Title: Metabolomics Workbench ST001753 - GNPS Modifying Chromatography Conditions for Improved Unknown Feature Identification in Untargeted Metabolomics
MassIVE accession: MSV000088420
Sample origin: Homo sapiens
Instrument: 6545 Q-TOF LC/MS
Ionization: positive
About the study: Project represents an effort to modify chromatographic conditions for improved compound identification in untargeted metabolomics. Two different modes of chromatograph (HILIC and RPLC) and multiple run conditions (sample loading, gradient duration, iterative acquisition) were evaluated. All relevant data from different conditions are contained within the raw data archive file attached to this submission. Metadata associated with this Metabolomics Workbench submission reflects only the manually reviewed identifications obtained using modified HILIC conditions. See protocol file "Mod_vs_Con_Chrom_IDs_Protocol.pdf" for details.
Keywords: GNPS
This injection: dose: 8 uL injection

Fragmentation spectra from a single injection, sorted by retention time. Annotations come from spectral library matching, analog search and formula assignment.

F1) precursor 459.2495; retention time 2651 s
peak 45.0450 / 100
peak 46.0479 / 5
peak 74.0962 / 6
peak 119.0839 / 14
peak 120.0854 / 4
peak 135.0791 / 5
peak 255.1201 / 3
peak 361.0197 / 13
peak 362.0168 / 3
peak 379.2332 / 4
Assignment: No confident match or formula.

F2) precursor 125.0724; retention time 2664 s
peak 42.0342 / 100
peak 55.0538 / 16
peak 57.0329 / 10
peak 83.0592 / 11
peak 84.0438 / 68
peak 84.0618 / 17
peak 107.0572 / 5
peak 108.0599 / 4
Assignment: The ion is C6H9N2O+.
Peak assignments: 42.0342 C2H4N+ (C4H5NO lost); 55.0538 C4H7+ (C2H2N2O lost); 57.0329 C3H5O+ (C3H4N2 lost); 84.0438 C4H6NO+ (C2H3N lost)

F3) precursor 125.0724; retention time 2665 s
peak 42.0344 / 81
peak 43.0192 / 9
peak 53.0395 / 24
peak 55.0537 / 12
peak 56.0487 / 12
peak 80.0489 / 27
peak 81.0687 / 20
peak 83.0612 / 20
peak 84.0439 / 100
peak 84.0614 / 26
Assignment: The ion is C6H9N2O+.
Peak assignments: 42.0344 C2H4N+ (C4H5NO lost); 53.0395 C4H5+ (C2H4N2O lost); 55.0537 C4H7+ (C2H2N2O lost); 56.0487 C3H6N+ (C3H3NO lost); 80.0489 C5H6N+ (CH3NO lost); 83.0612 C4H7N2+ (C2H2O lost); 84.0439 C4H6NO+ (C2H3N lost)

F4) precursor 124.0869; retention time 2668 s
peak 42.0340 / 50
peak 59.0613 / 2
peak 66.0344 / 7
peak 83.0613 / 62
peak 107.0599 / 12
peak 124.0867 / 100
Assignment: The ion is C6H10N3+.
Peak assignments: 42.0340 C2H4N+ (C4H6N2 lost); 66.0344 C4H4N+ (C2H6N2 lost); 83.0613 C4H7N2+ (C2H3N lost); 107.0599 C6H7N2+ (NH3 lost); 124.0867 C6H10N3+ (precursor)

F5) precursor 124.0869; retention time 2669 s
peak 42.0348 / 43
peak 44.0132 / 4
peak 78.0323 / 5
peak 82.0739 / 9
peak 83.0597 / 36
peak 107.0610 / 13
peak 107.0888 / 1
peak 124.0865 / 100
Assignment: The ion is C6H10N3+.
Peak assignments: 42.0348 C2H4N+ (C4H6N2 lost); 83.0597 C4H7N2+ (C2H3N lost); 107.0610 C6H7N2+ (NH3 lost); 124.0865 C6H10N3+ (precursor)

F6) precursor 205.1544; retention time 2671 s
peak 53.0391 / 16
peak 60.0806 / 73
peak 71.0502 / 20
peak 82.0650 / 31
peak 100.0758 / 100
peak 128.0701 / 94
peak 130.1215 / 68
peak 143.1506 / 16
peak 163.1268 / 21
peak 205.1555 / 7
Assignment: The ion is C9H21N2O3+. Likely class: Carboxylic acids and derivatives.
Peak assignments: 53.0391 C4H5+ (C5H16N2O3 lost); 60.0806 C3H10N+ (C6H11NO3 lost); 82.0650 C5H8N+ (C4H13NO3 lost); 100.0758 C5H10NO+ (C4H11NO2 lost); 128.0701 C6H10NO2+ (C3H11NO lost); 130.1215 C7H16NO+ (C2H5NO2 lost); 205.1555 C9H21N2O3+ (precursor)
Chance of each structure for C9H21N2O3 [M]+: 30% 3-Hydroxy-N6,N6,N6-trimethyl-lysine, C[N+](C)(C)CCCC(O)C(N)C(=O)O; 70% something else

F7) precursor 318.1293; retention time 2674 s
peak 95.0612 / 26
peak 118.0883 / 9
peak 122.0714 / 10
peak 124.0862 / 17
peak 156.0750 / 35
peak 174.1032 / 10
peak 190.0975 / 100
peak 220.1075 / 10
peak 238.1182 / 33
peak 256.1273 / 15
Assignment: C12H20N3O7+; most likely C12H19N3O7 as [M+H]+. No structure assigned. Likely class: Carboxylic acids and derivatives.
Peak assignments: 95.0612 C5H7N2+; 122.0714 C6H8N3+ (C6H12O7 lost); 124.0862 C6H10N3+ (C6H10O7 lost); 174.1032 C10H12N3+ (C2H8O7 lost); 190.0975 C10H12N3O+ (C2H8O6 lost); 220.1075 C11H14N3O2+ (CH6O5 lost); 238.1182 C11H16N3O3+ (CH4O4 lost); 256.1273 C11H18N3O4+ (CH2O3 lost)
Chance of each structure for C12H19N3O7 [M+H]+: 19% <small>D</small>-Fructose-<small>L</small>-histidine, O=C(O)C(Cc1cnc[nH]1)NCC(=O)C(O)C(O)C(O)CO; 12% N-(1-Deoxy-1-fructosyl)histidine, O=C(O)C(Cc1c[nH]cn1)NCC1(O)OC(CO)C(O)C1O; 5% O=C(O)C(Cc1cnc[nH]1)NCC1(O)OCC(O)C(O)C1O; 64% something else

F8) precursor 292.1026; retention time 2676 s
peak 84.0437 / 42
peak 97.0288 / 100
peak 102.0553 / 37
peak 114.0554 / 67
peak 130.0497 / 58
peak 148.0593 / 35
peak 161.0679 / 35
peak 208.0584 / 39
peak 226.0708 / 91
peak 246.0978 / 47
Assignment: The ion is C11H18NO8+. Likely class: Carboxylic acids and derivatives.
Peak assignments: 84.0437 C4H6NO+; 97.0288 C5H5O2+ (C6H13NO6 lost); 102.0553 C4H8NO2+ (C7H10O6 lost); 114.0554 C5H8NO2+ (C6H10O6 lost); 130.0497 C5H8NO3+ (C6H10O5 lost); 148.0593 C5H10NO4+ (C6H8O4 lost); 226.0708 C10H12NO5+ (CH6O3 lost); 246.0978 C10H16NO6+ (CH2O2 lost)

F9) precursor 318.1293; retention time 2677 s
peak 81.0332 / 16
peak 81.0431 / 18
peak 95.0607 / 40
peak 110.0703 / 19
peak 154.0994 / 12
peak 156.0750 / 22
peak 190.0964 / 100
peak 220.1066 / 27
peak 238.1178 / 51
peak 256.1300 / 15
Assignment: C12H20N3O7+; most likely C12H19N3O7 as [M+H]+. No structure assigned. Likely class: Carboxylic acids and derivatives.
Peak assignments: 81.0332 C5H5O+; 95.0607 C5H7N2+; 110.0703 C5H8N3+; 190.0964 C10H12N3O+ (C2H8O6 lost); 220.1066 C11H14N3O2+ (CH6O5 lost); 238.1178 C11H16N3O3+ (CH4O4 lost); 256.1300 C11H18N3O4+ (CH2O3 lost)
Chance of each structure for C12H19N3O7 [M+H]+: 19% <small>D</small>-Fructose-<small>L</small>-histidine, O=C(O)C(Cc1cnc[nH]1)NCC(=O)C(O)C(O)C(O)CO; 12% N-(1-Deoxy-1-fructosyl)histidine, O=C(O)C(Cc1c[nH]cn1)NCC1(O)OC(CO)C(O)C1O; 5% O=C(O)C(Cc1cnc[nH]1)NCC1(O)OCC(O)C(O)C1O; 64% something else

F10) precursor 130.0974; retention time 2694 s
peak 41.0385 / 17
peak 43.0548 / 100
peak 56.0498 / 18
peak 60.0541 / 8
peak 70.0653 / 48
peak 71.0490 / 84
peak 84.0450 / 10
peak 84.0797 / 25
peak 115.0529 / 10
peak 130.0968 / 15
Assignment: C5H12N3O+; most likely C5H11N3O as [M+H]+. No structure assigned.
Peak assignments: 41.0385 C3H5+ (C2H7N3O lost); 43.0548 C3H7+ (C2H5N3O lost); 56.0498 C3H6N+ (C2H6N2O lost); 70.0653 C4H8N+ (CH4N2O lost); 71.0490 C4H7O+ (CH5N3 lost); 84.0450 C4H6NO+ (CH6N2 lost); 130.0968 C5H12N3O+ (precursor)
Chance of each structure: 34% 4-guanidinobutanal, N=C(N)NCCCC=O as [M+H]+; 11% 1-(diaminomethylidene)pyrrolidin-1-ium-2-ol, NC(N)=[N+]1CCCC1O as [M+H]+; 55% something else

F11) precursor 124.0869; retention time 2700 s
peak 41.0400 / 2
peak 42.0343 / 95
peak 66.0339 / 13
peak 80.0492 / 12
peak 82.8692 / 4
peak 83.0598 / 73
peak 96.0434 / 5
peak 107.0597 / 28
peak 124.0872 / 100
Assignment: The ion is C6H10N3+.
Peak assignments: 42.0343 C2H4N+ (C4H6N2 lost); 66.0339 C4H4N+ (C2H6N2 lost); 80.0492 C5H6N+ (CH4N2 lost); 83.0598 C4H7N2+ (C2H3N lost); 107.0597 C6H7N2+ (NH3 lost); 124.0872 C6H10N3+ (precursor)

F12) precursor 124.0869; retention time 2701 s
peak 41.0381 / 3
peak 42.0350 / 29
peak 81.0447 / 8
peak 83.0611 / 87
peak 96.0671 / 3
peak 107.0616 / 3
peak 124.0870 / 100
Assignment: The ion is C6H10N3+.
Peak assignments: 81.0447 C4H5N2+ (C2H5N lost); 83.0611 C4H7N2+ (C2H3N lost); 124.0870 C6H10N3+ (precursor)

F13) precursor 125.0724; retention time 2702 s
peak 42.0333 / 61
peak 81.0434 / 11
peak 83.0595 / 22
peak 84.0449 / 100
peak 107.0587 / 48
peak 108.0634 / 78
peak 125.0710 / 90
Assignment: The ion is C6H9N2O+.
Peak assignments: 42.0333 C2H4N+ (C4H5NO lost); 83.0595 C4H7N2+ (C2H2O lost); 84.0449 C4H6NO+ (C2H3N lost); 125.0710 C6H9N2O+ (precursor)

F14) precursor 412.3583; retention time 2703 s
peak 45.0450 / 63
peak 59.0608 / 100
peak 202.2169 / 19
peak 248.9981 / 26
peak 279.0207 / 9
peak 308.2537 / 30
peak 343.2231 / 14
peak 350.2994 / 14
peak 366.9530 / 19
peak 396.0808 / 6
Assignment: Unassigned.

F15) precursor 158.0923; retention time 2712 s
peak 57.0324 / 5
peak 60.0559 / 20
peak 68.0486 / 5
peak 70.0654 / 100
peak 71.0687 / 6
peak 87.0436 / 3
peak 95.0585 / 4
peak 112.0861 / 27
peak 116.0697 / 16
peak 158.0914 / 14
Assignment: C6H12N3O2+; most likely C6H11N3O2 as [M+H]+. No structure assigned. Likely class: Carboxylic acids and derivatives.
Peak assignments: 68.0486 C4H6N+ (C2H6N2O2 lost); 70.0654 C4H8N+ (C2H4N2O2 lost); 112.0861 C5H10N3+ (CH2O2 lost); 116.0697 C5H10NO2+ (CH2N2 lost); 158.0914 C6H12N3O2+ (precursor)
Chance of each structure for C6H11N3O2 [M+H]+: 30% 2-amino-5-(cyanoamino)pentanoic acid, N#CNCCCC(N)C(=O)O; 23% NC1=NCCCC(C(=O)O)N1; 4% 2-amino-2-(propyliminomethylimino)acetic acid, CCCN=CN=C(N)C(=O)O; 43% something else

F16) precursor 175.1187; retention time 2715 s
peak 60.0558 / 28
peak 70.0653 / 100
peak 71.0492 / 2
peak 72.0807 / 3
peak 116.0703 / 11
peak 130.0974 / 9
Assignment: Neutral formula C6H14N4O2 ([M+H]+); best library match Arginine, SMILES N=C(N)NCCCC(N)C(=O)O. Belongs to Carboxylic acids and derivatives.
Peak assignments: 70.0653 C4H8N+ (C2H7N3O2 lost); 71.0492 C4H7O+ (C2H8N4O lost); 72.0807 C4H10N+ (C2H5N3O2 lost); 116.0703 C5H10NO2+ (piece *CCCC(N)C(=O)O); 130.0974 C5H12N3O+ (CH3NO lost)

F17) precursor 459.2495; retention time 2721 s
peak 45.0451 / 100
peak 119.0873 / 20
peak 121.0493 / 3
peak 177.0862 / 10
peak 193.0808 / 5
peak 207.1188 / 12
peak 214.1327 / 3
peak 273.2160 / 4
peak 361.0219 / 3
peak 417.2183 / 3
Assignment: No confident match or formula.

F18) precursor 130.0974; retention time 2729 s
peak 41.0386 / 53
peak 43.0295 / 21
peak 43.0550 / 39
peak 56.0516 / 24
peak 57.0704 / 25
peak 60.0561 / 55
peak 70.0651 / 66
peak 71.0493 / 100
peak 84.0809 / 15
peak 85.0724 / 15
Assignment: C5H12N3O+; most likely C5H11N3O as [M+H]+. No structure assigned.
Peak assignments: 41.0386 C3H5+ (C2H7N3O lost); 43.0550 C3H7+ (C2H5N3O lost); 57.0704 C4H9+ (CH3N3O lost); 70.0651 C4H8N+ (CH4N2O lost); 71.0493 C4H7O+ (CH5N3 lost)
Chance of each structure: 34% 4-guanidinobutanal, N=C(N)NCCCC=O as [M+H]+; 11% 1-(diaminomethylidene)pyrrolidin-1-ium-2-ol, NC(N)=[N+]1CCCC1O as [M+H]+; 55% something else

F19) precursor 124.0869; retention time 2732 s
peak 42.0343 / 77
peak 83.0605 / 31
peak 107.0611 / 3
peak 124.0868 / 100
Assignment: The ion is C6H10N3+.
Peak assignments: 42.0343 C2H4N+ (C4H6N2 lost); 83.0605 C4H7N2+ (C2H3N lost); 107.0611 C6H7N2+ (NH3 lost); 124.0868 C6H10N3+ (precursor)

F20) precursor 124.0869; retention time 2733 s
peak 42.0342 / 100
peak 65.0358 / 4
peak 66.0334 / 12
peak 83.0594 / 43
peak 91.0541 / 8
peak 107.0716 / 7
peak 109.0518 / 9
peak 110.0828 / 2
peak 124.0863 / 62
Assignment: The ion is C6H10N3+.
Peak assignments: 42.0342 C2H4N+ (C4H6N2 lost); 66.0334 C4H4N+ (C2H6N2 lost); 83.0594 C4H7N2+ (C2H3N lost); 124.0863 C6H10N3+ (precursor)

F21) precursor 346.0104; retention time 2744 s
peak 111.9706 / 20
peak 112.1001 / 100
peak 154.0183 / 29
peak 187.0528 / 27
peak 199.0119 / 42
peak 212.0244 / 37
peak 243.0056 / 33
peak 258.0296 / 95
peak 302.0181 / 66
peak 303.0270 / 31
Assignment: No annotation.

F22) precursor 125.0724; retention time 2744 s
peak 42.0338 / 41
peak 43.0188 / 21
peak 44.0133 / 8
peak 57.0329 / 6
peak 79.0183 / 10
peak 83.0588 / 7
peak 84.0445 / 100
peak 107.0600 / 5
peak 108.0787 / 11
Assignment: The ion is C6H9N2O+.
Peak assignments: 42.0338 C2H4N+ (C4H5NO lost); 43.0188 C2H3O+ (C4H6N2 lost); 44.0133 CH2NO+ (C5H7N lost); 57.0329 C3H5O+ (C3H4N2 lost); 79.0183 C5H3O+ (CH6N2 lost); 84.0445 C4H6NO+ (C2H3N lost); 107.0600 C6H7N2+ (H2O lost)

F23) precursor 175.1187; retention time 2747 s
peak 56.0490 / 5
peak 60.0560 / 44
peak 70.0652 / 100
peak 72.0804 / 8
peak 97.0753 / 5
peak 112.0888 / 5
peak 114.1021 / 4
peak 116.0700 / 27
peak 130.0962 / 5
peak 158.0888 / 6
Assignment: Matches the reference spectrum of Arginine. Formula C6H14N4O2, ion [M+H]+, structure N=C(N)NCCCC(N)C(=O)O. Class: Organic acids and derivatives / Carboxylic acids and derivatives.
Peak assignments: 70.0652 C4H8N+ (C2H7N3O2 lost); 72.0804 C4H10N+ (C2H5N3O2 lost); 97.0753 C5H9N2+ (CH6N2O2 lost); 116.0700 C5H10NO2+ (piece *CCCC(N)C(=O)O)

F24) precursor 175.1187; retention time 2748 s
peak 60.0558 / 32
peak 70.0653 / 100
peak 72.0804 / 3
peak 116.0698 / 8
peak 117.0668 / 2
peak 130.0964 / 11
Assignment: [M+H]+ of Arginine (C6H14N4O2); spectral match. N=C(N)NCCCC(N)C(=O)O. Class: Carboxylic acids and derivatives.
Peak assignments: 70.0653 C4H8N+ (C2H7N3O2 lost); 72.0804 C4H10N+ (C2H5N3O2 lost); 116.0698 C5H10NO2+ (piece *CCCC(N)C(=O)O); 130.0964 C5H12N3O+ (CH3NO lost)

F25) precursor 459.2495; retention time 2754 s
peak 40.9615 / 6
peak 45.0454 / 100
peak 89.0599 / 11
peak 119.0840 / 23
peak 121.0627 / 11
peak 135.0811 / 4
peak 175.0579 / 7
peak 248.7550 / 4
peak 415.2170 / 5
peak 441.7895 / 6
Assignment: No annotation.

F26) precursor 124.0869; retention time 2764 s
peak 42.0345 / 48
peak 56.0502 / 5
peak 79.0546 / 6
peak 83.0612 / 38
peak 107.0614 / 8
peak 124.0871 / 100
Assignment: The ion is C6H10N3+.
Peak assignments: 42.0345 C2H4N+ (C4H6N2 lost); 56.0502 C3H6N+ (C3H4N2 lost); 83.0612 C4H7N2+ (C2H3N lost); 124.0871 C6H10N3+ (precursor)

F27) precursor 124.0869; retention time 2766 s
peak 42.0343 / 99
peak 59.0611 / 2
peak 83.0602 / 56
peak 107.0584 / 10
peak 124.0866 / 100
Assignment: The ion is C6H10N3+.
Peak assignments: 42.0343 C2H4N+ (C4H6N2 lost); 83.0602 C4H7N2+ (C2H3N lost); 124.0866 C6H10N3+ (precursor)

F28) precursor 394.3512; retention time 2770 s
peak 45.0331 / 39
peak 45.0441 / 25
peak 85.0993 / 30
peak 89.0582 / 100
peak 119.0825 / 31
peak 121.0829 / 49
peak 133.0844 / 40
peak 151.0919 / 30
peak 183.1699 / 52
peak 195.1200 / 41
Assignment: Unknown.

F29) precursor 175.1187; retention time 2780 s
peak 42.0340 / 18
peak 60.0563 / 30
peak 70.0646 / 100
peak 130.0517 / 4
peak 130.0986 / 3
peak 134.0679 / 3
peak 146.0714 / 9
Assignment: Putatively Arginine (C6H14N4O2, [M+H]+): C(=O)(O)C(N)CCCNC(=N)N. Belongs to Carboxylic acids and derivatives.
Peak assignments: 70.0646 C4H8N+ (C2H7N3O2 lost)

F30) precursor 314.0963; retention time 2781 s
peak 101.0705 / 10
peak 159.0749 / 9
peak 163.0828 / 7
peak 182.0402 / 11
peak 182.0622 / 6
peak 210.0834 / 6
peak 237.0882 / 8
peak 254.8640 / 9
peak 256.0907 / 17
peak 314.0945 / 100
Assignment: No annotation.

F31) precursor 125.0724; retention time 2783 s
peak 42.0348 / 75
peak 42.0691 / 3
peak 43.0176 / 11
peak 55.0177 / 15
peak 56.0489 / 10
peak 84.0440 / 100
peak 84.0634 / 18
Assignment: The ion is C6H9N2O+.
Peak assignments: 42.0348 C2H4N+ (C4H5NO lost); 43.0176 C2H3O+ (C4H6N2 lost); 55.0177 C3H3O+ (C3H6N2 lost); 56.0489 C3H6N+ (C3H3NO lost); 84.0440 C4H6NO+ (C2H3N lost)

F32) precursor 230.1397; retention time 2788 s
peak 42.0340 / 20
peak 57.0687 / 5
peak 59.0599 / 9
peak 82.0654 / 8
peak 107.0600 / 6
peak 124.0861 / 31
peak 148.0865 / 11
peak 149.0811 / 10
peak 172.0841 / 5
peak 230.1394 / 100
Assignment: The ion is C12H16N5+. Likely class: Diazines.
Peak assignments: 42.0340 C2H4N+ (C10H12N4 lost); 59.0599 C2H7N2+ (C10H9N3 lost); 82.0654 C5H8N+ (C7H8N4 lost); 107.0600 C6H7N2+ (C6H9N3 lost); 124.0861 C6H10N3+ (C6H6N2 lost); 148.0865 C8H10N3+ (C4H6N2 lost); 149.0811 C7H9N4+ (C5H7N lost); 230.1394 C12H16N5+ (precursor)

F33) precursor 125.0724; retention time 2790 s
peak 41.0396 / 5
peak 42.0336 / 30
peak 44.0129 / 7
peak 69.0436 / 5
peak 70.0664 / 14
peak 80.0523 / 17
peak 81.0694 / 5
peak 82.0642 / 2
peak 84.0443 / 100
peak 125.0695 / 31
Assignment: The ion is C6H9N2O+.
Peak assignments: 41.0396 C3H5+ (C3H4N2O lost); 42.0336 C2H4N+ (C4H5NO lost); 44.0129 CH2NO+ (C5H7N lost); 69.0436 C3H5N2+ (C3H4O lost); 84.0443 C4H6NO+ (C2H3N lost); 125.0695 C6H9N2O+ (precursor)

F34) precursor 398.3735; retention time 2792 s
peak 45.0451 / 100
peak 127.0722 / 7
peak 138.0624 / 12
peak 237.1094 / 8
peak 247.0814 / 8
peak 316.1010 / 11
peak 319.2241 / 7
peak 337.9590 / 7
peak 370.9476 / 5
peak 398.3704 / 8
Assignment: No annotation.

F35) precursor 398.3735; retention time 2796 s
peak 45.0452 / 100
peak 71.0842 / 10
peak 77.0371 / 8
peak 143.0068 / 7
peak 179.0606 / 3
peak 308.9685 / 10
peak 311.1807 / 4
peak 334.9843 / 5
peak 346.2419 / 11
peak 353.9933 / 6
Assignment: No annotation.

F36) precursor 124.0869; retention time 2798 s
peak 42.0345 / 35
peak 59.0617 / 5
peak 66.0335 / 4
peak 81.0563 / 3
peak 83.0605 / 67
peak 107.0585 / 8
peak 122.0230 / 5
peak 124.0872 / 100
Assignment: The ion is C6H10N3+.
Peak assignments: 42.0345 C2H4N+ (C4H6N2 lost); 66.0335 C4H4N+ (C2H6N2 lost); 83.0605 C4H7N2+ (C2H3N lost); 124.0872 C6H10N3+ (precursor)

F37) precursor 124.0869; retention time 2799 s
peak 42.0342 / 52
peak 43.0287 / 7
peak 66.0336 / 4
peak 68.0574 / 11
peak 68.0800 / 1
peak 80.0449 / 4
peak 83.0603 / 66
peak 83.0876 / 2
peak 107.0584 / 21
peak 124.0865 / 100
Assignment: The ion is C6H10N3+.
Peak assignments: 42.0342 C2H4N+ (C4H6N2 lost); 66.0336 C4H4N+ (C2H6N2 lost); 83.0603 C4H7N2+ (C2H3N lost); 124.0865 C6H10N3+ (precursor)

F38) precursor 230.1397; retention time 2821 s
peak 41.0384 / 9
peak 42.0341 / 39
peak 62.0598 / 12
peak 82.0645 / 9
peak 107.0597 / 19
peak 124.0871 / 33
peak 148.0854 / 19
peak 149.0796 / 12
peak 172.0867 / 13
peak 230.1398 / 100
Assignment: The ion is C12H16N5+. Likely class: Diazines.
Peak assignments: 41.0384 C3H5+ (C9H11N5 lost); 42.0341 C2H4N+ (C10H12N4 lost); 82.0645 C5H8N+ (C7H8N4 lost); 107.0597 C6H7N2+ (C6H9N3 lost); 124.0871 C6H10N3+ (C6H6N2 lost); 172.0867 C10H10N3+ (C2H6N2 lost); 230.1398 C12H16N5+ (precursor)
